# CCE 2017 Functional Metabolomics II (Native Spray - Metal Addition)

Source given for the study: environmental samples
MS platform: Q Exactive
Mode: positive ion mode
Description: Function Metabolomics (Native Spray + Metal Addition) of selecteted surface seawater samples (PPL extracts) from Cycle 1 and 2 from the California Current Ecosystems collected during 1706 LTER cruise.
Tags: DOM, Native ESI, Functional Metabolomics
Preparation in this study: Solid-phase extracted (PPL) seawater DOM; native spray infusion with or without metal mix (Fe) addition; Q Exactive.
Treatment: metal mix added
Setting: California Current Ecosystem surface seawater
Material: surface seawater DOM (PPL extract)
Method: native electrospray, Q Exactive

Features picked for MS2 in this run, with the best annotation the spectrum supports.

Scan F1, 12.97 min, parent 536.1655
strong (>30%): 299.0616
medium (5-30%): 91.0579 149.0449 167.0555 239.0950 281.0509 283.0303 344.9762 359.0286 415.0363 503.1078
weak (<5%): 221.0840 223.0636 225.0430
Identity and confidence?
No annotation.

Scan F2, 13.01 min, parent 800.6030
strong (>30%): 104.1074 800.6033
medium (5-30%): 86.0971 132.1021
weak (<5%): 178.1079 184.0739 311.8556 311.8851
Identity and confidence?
Ion formula probably C48H82NO8+.
Peak formulas, by exact mass: m/z 86.0971 C5H12N+ | m/z 104.1074 C5H14NO+ | m/z 132.1021 C6H14NO2+ | m/z 800.6033 C48H82NO8+ precursor

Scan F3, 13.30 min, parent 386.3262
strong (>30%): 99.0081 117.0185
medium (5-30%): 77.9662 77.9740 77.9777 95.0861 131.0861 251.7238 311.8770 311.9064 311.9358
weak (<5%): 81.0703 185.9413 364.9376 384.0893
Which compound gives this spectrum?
Likely formula C22H40O4 ([M+NH4]+, ion C22H44NO4+). Confidence 0.95.
Chance of each structure for C22H40O4 [M+NH4]+: Octadecyl fumarate, CCCCCCCCCCCCCCCCCCOC(=O)C=CC(=O)O 0.44 | dinonyl (Z)-but-2-enedioate, CCCCCCCCCOC(=O)C=CC(=O)OCCCCCCCCC 0.04 | 4-O-decyl 1-O-octyl (E)-but-2-enedioate, CCCCCCCCCCOC(=O)C=CC(=O)OCCCCCCCC 0.04 | bis(7-methyloctyl) (Z)-but-2-enedioate, CC(C)CCCCCCOC(=O)C=CC(=O)OCCCCCCC(C)C 0.03 | 1-O-decyl 4-O-octan-2-yl (E)-but-2-enedioate, CCCCCCCCCCOC(=O)C=CC(=O)OC(C)CCCCCC 0.03 | none of these 0.42
Peak formulas, by exact mass: m/z 81.0703 C6H9+ | m/z 95.0861 C7H11+ | m/z 99.0081 C4H3O3+ | m/z 117.0185 C4H5O4+ | m/z 131.0861 C10H11+

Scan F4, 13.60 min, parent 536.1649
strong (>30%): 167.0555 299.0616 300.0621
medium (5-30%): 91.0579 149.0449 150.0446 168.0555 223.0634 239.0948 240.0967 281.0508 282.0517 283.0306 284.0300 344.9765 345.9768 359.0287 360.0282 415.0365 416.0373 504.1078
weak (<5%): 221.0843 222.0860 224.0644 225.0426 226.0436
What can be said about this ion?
Unassigned.

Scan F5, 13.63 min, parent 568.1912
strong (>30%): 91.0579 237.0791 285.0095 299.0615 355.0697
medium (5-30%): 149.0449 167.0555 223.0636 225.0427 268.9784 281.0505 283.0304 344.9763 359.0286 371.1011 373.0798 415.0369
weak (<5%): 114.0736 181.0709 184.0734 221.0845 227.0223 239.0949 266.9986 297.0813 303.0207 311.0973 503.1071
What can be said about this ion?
Not annotated.

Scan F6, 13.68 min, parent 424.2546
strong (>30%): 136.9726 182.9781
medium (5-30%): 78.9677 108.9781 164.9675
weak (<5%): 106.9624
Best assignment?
Likely formula C20H38O4S2 ([M+NH4]+, ion C20H42NO4S2+). Confidence 0.91.
Chance of each structure for C20H38O4S2 [M+NH4]+: CCCCC(CC)COC(=O)CSSCC(=O)OCC(CC)CCCC 0.21 | CC(C)CCCCCOC(=O)CSSCC(=O)OCCCCCC(C)C 0.07 | octyl 2-[(2-octoxy-2-oxoethyl)disulfanyl]acetate, CCCCCCCCOC(=O)CSSCC(=O)OCCCCCCCC 0.04 | CCCCCC(CC)OC(=O)CSSCC(=O)OC(CC)CCCCC 0.04 | none of these 0.64
Peak formulas, by exact mass: m/z 78.9677 CH3S2+ | m/z 108.9781 C2H5OS2+ | m/z 136.9726 C3H5O2S2+ | m/z 164.9675 C4H5O3S2+ | m/z 182.9781 C4H7O4S2+

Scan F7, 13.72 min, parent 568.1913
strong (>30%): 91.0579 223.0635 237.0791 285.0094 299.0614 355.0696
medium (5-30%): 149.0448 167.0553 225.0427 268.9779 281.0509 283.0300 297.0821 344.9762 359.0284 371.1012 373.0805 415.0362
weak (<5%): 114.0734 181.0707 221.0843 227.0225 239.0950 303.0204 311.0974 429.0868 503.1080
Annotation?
No confident match or formula.

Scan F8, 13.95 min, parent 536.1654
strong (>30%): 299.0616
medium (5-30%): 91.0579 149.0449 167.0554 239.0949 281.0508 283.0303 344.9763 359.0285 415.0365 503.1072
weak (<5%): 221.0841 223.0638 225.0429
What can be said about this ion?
Unassigned.
